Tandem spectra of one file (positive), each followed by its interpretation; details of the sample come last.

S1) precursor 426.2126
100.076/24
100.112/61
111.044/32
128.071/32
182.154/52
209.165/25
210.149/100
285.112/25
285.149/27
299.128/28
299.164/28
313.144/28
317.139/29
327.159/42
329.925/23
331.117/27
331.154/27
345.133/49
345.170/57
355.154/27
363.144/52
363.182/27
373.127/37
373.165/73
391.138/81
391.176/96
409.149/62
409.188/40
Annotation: Ion formula C21H32NO8+; adduct and structure open. Elutes at 333 s.
Annotated peaks: m/z 111.044 C6H7O2+; m/z 182.154 C11H20NO+; m/z 210.149 C12H20NO2+; m/z 285.149 C18H21O3+; m/z 299.128 C18H19O4+; m/z 299.164 C19H23O3+; m/z 313.144 C19H21O4+; m/z 317.139 C18H21O5+; m/z 327.159 C20H23O4+ (loss of CH9NO4); m/z 331.117 C18H19O6+ (loss of C3H13NO2); m/z 331.154 C19H23O5+ (loss of C2H9NO3); m/z 345.133 C19H21O6+ (loss of C2H11NO2); m/z 345.170 C20H25O5+ (loss of CH7NO3); m/z 355.154 C21H23O5+ (loss of H9NO3); m/z 363.144 C19H23O7+ (loss of C2H9NO); m/z 363.182 C20H27O6+ (loss of CH5NO2); m/z 373.165 C21H25O6+ (loss of 2 H2O + NH3); m/z 391.176 C21H27O7+ (loss of H2O + NH3)

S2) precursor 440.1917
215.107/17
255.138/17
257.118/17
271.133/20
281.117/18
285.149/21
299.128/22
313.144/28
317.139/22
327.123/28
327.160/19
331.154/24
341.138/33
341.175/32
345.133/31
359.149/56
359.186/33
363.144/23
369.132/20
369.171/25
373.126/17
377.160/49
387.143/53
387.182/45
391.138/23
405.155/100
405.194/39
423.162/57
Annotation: Ion C21H30NO9+, likely [M+NH4]+ of C21H26O9; structure open. Elutes at 333 s.
Annotated peaks: m/z 215.107 C14H15O2+; m/z 255.138 C17H19O2+; m/z 257.118 C16H17O3+; m/z 271.133 C17H19O3+; m/z 281.117 C18H17O3+; m/z 285.149 C18H21O3+; m/z 299.128 C18H19O4+; m/z 313.144 C19H21O4+; m/z 317.139 C18H21O5+; m/z 327.123 C19H19O5+; m/z 327.160 C20H23O4+; m/z 331.154 C19H23O5+; m/z 341.138 C20H21O5+ (loss of CH9NO4); m/z 345.133 C19H21O6+ (loss of C2H9NO3); m/z 359.149 C20H23O6+ (loss of CH7NO3); m/z 363.144 C19H23O7+ (loss of C2H7NO2); m/z 377.160 C20H25O7+ (loss of CH5NO2); m/z 391.138 C20H23O8+ (loss of CH7NO); m/z 405.155 C21H25O8+ (loss of H2O + NH3)

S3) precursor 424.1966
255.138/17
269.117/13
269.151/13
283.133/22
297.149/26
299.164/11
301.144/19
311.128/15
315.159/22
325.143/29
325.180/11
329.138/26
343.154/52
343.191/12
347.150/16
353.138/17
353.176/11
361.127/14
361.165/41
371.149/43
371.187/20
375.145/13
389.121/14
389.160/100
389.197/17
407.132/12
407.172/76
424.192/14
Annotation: Ion C21H30NO8+, likely [M+NH4]+ of C21H26O8; structure open. Elutes at 333 s.
Annotated peaks: m/z 255.138 C17H19O2+; m/z 283.133 C18H19O3+; m/z 297.149 C19H21O3+; m/z 299.164 C19H23O3+; m/z 301.144 C18H21O4+; m/z 311.128 C19H19O4+; m/z 315.159 C19H23O4+; m/z 325.143 C20H21O4+ (loss of CH9NO4); m/z 329.138 C19H21O5+ (loss of C2H9NO3); m/z 343.154 C20H23O5+ (loss of CH7NO3); m/z 347.150 C19H23O6+ (loss of C2H7NO2); m/z 353.138 C21H21O5+ (loss of H9NO3); m/z 361.165 C20H25O6+ (loss of CH5NO2); m/z 371.149 C21H23O6+ (loss of 2 H2O + NH3); m/z 375.145 C20H23O7+ (loss of CH7NO); m/z 389.160 C21H25O7+ (loss of H2O + NH3); m/z 424.192 precursor

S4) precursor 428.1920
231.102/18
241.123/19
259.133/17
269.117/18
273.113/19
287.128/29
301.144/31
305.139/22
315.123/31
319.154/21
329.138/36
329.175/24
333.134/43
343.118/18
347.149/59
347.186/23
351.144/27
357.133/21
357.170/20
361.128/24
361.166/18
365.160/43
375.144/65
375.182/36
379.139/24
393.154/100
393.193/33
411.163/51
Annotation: Ion C20H30NO9+, likely [M+NH4]+ of C20H26O9; structure open. Elutes at 334 s.
Annotated peaks: m/z 231.102 C14H15O3+; m/z 259.133 C16H19O3+; m/z 269.117 C17H17O3+; m/z 287.128 C17H19O4+; m/z 301.144 C18H21O4+; m/z 305.139 C17H21O5+; m/z 315.123 C18H19O5+; m/z 319.154 C18H23O5+; m/z 329.138 C19H21O5+ (loss of CH9NO4); m/z 333.134 C18H21O6+ (loss of C2H9NO3); m/z 343.118 C19H19O6+ (loss of CH11NO3); m/z 347.149 C19H23O6+ (loss of CH7NO3); m/z 351.144 C18H23O7+ (loss of C2H7NO2); m/z 357.133 C20H21O6+ (loss of H9NO3); m/z 361.128 C19H21O7+ (loss of CH9NO2); m/z 365.160 C19H25O7+ (loss of CH5NO2); m/z 375.144 C20H23O7+ (loss of 2 H2O + NH3); m/z 379.139 C19H23O8+ (loss of CH7NO); m/z 393.154 C20H25O8+ (loss of H2O + NH3)

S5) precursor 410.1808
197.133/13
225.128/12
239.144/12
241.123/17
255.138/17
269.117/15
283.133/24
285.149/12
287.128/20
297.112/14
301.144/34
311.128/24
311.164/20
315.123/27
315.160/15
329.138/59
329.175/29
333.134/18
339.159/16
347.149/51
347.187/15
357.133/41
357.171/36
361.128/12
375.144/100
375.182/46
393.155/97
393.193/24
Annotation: Ion C20H28NO8+, likely [M+NH4]+ of C20H24O8; structure open. Elutes at 334 s.
Annotated peaks: m/z 197.133 C15H17+; m/z 225.128 C16H17O+; m/z 239.144 C17H19O+; m/z 241.123 C16H17O2+; m/z 255.138 C17H19O2+; m/z 269.117 C17H17O3+; m/z 283.133 C18H19O3+; m/z 285.149 C18H21O3+; m/z 287.128 C17H19O4+; m/z 297.112 C18H17O4+; m/z 301.144 C18H21O4+; m/z 311.128 C19H19O4+ (loss of CH9NO4); m/z 315.123 C18H19O5+ (loss of C2H9NO3); m/z 315.160 C19H23O4+ (loss of CH5NO4); m/z 329.138 C19H21O5+ (loss of CH7NO3); m/z 333.134 C18H21O6+ (loss of C2H7NO2); m/z 347.149 C19H23O6+ (loss of CH5NO2); m/z 357.133 C20H21O6+ (loss of 2 H2O + NH3); m/z 361.128 C19H21O7+ (loss of CH7NO); m/z 375.144 C20H23O7+ (loss of H2O + NH3); m/z 393.155 C20H25O8+ (loss of NH3)

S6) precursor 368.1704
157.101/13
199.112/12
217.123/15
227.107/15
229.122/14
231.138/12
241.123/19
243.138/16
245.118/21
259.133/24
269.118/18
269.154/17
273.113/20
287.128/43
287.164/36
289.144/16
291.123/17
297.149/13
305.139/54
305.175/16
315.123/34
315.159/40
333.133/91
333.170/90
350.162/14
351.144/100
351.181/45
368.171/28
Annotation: Ion C18H26NO7+, likely [M+NH4]+ of C18H22O7; structure open. Elutes at 334 s.
Annotated peaks: m/z 157.101 C12H13+; m/z 199.112 C14H15O+; m/z 217.123 C14H17O2+; m/z 227.107 C15H15O2+; m/z 229.122 C15H17O2+; m/z 231.138 C15H19O2+; m/z 241.123 C16H17O2+; m/z 243.138 C16H19O2+; m/z 245.118 C15H17O3+; m/z 259.133 C16H19O3+; m/z 269.118 C17H17O3+ (loss of CH9NO4); m/z 273.113 C16H17O4+ (loss of C2H9NO3); m/z 287.128 C17H19O4+ (loss of CH7NO3); m/z 289.144 C17H21O4+ (loss of CH5NO3); m/z 291.123 C16H19O5+ (loss of C2H7NO2); m/z 305.139 C17H21O5+ (loss of CH5NO2); m/z 315.123 C18H19O5+ (loss of 2 H2O + NH3); m/z 333.133 C18H21O6+ (loss of H2O + NH3); m/z 351.144 C18H23O7+ (loss of NH3); m/z 368.171 precursor

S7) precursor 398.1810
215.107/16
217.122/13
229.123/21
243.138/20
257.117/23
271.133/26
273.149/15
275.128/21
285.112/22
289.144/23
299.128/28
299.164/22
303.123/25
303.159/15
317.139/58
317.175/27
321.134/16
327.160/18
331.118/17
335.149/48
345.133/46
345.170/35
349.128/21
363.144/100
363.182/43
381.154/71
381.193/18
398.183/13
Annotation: Ion C19H28NO8+, likely [M+NH4]+ of C19H24O8; structure open. Elutes at 335 s.
Annotated peaks: m/z 215.107 C14H15O2+; m/z 217.122 C14H17O2+; m/z 229.123 C15H17O2+; m/z 243.138 C16H19O2+; m/z 257.117 C16H17O3+; m/z 271.133 C17H19O3+; m/z 273.149 C17H21O3+; m/z 275.128 C16H19O4+; m/z 285.112 C17H17O4+; m/z 289.144 C17H21O4+; m/z 299.128 C18H19O4+ (loss of CH9NO4); m/z 303.123 C17H19O5+ (loss of C2H9NO3); m/z 303.159 C18H23O4+ (loss of CH5NO4); m/z 317.139 C18H21O5+ (loss of CH7NO3); m/z 321.134 C17H21O6+ (loss of C2H7NO2); m/z 331.118 C18H19O6+ (loss of CH9NO2); m/z 335.149 C18H23O6+ (loss of CH5NO2); m/z 345.133 C19H21O6+ (loss of 2 H2O + NH3); m/z 349.128 C18H21O7+ (loss of CH7NO); m/z 363.144 C19H23O7+ (loss of H2O + NH3); m/z 381.154 C19H25O8+ (loss of NH3); m/z 398.183 precursor

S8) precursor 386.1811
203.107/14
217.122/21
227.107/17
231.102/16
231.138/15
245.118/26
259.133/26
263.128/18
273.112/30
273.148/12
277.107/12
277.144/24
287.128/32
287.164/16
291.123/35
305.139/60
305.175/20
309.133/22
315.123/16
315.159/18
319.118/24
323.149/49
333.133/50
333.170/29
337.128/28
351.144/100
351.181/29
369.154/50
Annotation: Ion C18H28NO8+, likely [M+NH4]+ of C18H24O8; structure open. Elutes at 336 s.
Annotated peaks: m/z 203.107 C13H15O2+; m/z 217.122 C14H17O2+; m/z 227.107 C15H15O2+; m/z 231.138 C15H19O2+; m/z 245.118 C15H17O3+; m/z 259.133 C16H19O3+; m/z 263.128 C15H19O4+; m/z 273.112 C16H17O4+; m/z 273.148 C17H21O3+; m/z 277.107 C15H17O5+; m/z 277.144 C16H21O4+; m/z 287.128 C17H19O4+ (loss of CH9NO4); m/z 291.123 C16H19O5+ (loss of C2H9NO3); m/z 305.139 C17H21O5+ (loss of CH7NO3); m/z 309.133 C16H21O6+ (loss of C2H7NO2); m/z 315.123 C18H19O5+ (loss of H9NO3); m/z 319.118 C17H19O6+ (loss of CH9NO2); m/z 323.149 C17H23O6+ (loss of CH5NO2); m/z 333.133 C18H21O6+ (loss of 2 H2O + NH3); m/z 337.128 C17H21O7+ (loss of CH7NO); m/z 351.144 C18H23O7+ (loss of H2O + NH3); m/z 369.154 C18H25O8+ (loss of NH3)

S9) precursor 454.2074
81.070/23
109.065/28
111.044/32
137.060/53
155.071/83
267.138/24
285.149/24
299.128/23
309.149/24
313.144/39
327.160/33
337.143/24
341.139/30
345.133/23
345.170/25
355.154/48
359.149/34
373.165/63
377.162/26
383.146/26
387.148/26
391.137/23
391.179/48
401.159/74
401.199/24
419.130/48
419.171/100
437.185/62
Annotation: Ion C22H32NO9+, likely [M+NH4]+ of C22H28O9; structure open. Elutes at 337 s.
Annotated peaks: m/z 81.070 C6H9+; m/z 109.065 C7H9O+; m/z 111.044 C6H7O2+; m/z 137.060 C8H9O2+; m/z 155.071 C8H11O3+; m/z 285.149 C18H21O3+; m/z 309.149 C20H21O3+; m/z 313.144 C19H21O4+; m/z 327.160 C20H23O4+; m/z 337.143 C21H21O4+; m/z 341.139 C20H21O5+; m/z 345.133 C19H21O6+; m/z 345.170 C20H25O5+; m/z 355.154 C21H23O5+ (loss of CH9NO4); m/z 359.149 C20H23O6+ (loss of C2H9NO3); m/z 373.165 C21H25O6+ (loss of CH7NO3); m/z 401.159 C22H25O7+ (loss of 2 H2O + NH3); m/z 419.171 C22H27O8+ (loss of H2O + NH3)

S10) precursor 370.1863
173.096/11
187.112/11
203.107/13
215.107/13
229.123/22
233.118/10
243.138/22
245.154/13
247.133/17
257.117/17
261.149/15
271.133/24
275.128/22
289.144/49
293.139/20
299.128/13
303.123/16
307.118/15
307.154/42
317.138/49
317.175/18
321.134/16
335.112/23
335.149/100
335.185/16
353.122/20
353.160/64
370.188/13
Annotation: Ion C18H28NO7+, likely [M+NH4]+ of C18H24O7; structure open. Elutes at 337 s.
Annotated peaks: m/z 173.096 C12H13O+; m/z 187.112 C13H15O+; m/z 203.107 C13H15O2+; m/z 229.123 C15H17O2+; m/z 233.118 C14H17O3+; m/z 243.138 C16H19O2+; m/z 245.154 C16H21O2+; m/z 247.133 C15H19O3+; m/z 257.117 C16H17O3+; m/z 261.149 C16H21O3+; m/z 271.133 C17H19O3+ (loss of CH9NO4); m/z 275.128 C16H19O4+ (loss of C2H9NO3); m/z 289.144 C17H21O4+ (loss of CH7NO3); m/z 293.139 C16H21O5+ (loss of C2H7NO2); m/z 299.128 C18H19O4+ (loss of H9NO3); m/z 303.123 C17H19O5+ (loss of CH9NO2); m/z 307.118 C16H19O6+ (loss of C2H9NO); m/z 307.154 C17H23O5+ (loss of CH5NO2); m/z 317.138 C18H21O5+ (loss of 2 H2O + NH3); m/z 321.134 C17H21O6+ (loss of CH7NO); m/z 335.149 C18H23O6+ (loss of H2O + NH3); m/z 353.160 C18H25O7+ (loss of NH3); m/z 370.188 precursor

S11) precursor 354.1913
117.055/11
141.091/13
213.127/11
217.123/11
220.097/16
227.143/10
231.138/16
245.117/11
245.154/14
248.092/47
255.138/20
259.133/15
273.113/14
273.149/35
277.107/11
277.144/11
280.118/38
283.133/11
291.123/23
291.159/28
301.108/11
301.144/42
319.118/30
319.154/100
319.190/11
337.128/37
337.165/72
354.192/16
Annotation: Ion formula C18H28NO6+; adduct and structure open. Elutes at 338 s.
Annotated peaks: m/z 117.055 C5H9O3+; m/z 141.091 C8H13O2+; m/z 213.127 C15H17O+; m/z 217.123 C14H17O2+; m/z 220.097 C12H14NO3+; m/z 227.143 C16H19O+; m/z 231.138 C15H19O2+; m/z 245.117 C15H17O3+; m/z 245.154 C16H21O2+; m/z 255.138 C17H19O2+ (loss of CH9NO4); m/z 259.133 C16H19O3+ (loss of C2H9NO3); m/z 273.113 C16H17O4+ (loss of C2H11NO2); m/z 273.149 C17H21O3+ (loss of CH7NO3); m/z 277.107 C15H17O5+ (loss of C3H11NO); m/z 277.144 C16H21O4+ (loss of C2H7NO2); m/z 280.118 C14H18NO5+ (loss of C4H10O); m/z 283.133 C18H19O3+ (loss of H9NO3); m/z 291.123 C16H19O5+ (loss of C2H9NO); m/z 291.159 C17H23O4+ (loss of CH5NO2); m/z 301.144 C18H21O4+ (loss of 2 H2O + NH3); m/z 319.154 C18H23O5+ (loss of H2O + NH3); m/z 337.165 C18H25O6+ (loss of NH3); m/z 354.192 precursor

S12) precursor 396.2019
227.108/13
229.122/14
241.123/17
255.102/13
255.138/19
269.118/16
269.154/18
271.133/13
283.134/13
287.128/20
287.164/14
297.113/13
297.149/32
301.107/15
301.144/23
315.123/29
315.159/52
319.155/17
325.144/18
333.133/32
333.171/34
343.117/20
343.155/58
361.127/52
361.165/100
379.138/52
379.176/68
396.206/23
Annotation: Ion C20H30NO7+, likely [M+NH4]+ of C20H26O7; structure open. Elutes at 338 s.
Annotated peaks: m/z 229.122 C15H17O2+; m/z 255.138 C17H19O2+; m/z 269.118 C17H17O3+; m/z 269.154 C18H21O2+; m/z 271.133 C17H19O3+; m/z 283.134 C18H19O3+; m/z 287.128 C17H19O4+; m/z 287.164 C18H23O3+; m/z 297.113 C18H17O4+ (loss of C2H13NO3); m/z 297.149 C19H21O3+ (loss of CH9NO4); m/z 301.107 C17H17O5+ (loss of C3H13NO2); m/z 301.144 C18H21O4+ (loss of C2H9NO3); m/z 315.123 C18H19O5+ (loss of C2H11NO2); m/z 315.159 C19H23O4+ (loss of CH7NO3); m/z 319.155 C18H23O5+ (loss of C2H7NO2); m/z 325.144 C20H21O4+ (loss of H9NO3); m/z 333.133 C18H21O6+ (loss of C2H9NO); m/z 333.171 C19H25O5+ (loss of CH5NO2); m/z 343.155 C20H23O5+ (loss of 2 H2O + NH3); m/z 361.165 C20H25O6+ (loss of H2O + NH3); m/z 379.176 C20H27O7+ (loss of NH3); m/z 396.206 precursor

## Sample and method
Source given for the study: Ocean Environmental Samples
Instrument: Q Exactive
This injection: method: Q Exactive
Data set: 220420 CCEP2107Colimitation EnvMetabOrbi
Keywords: Ocean
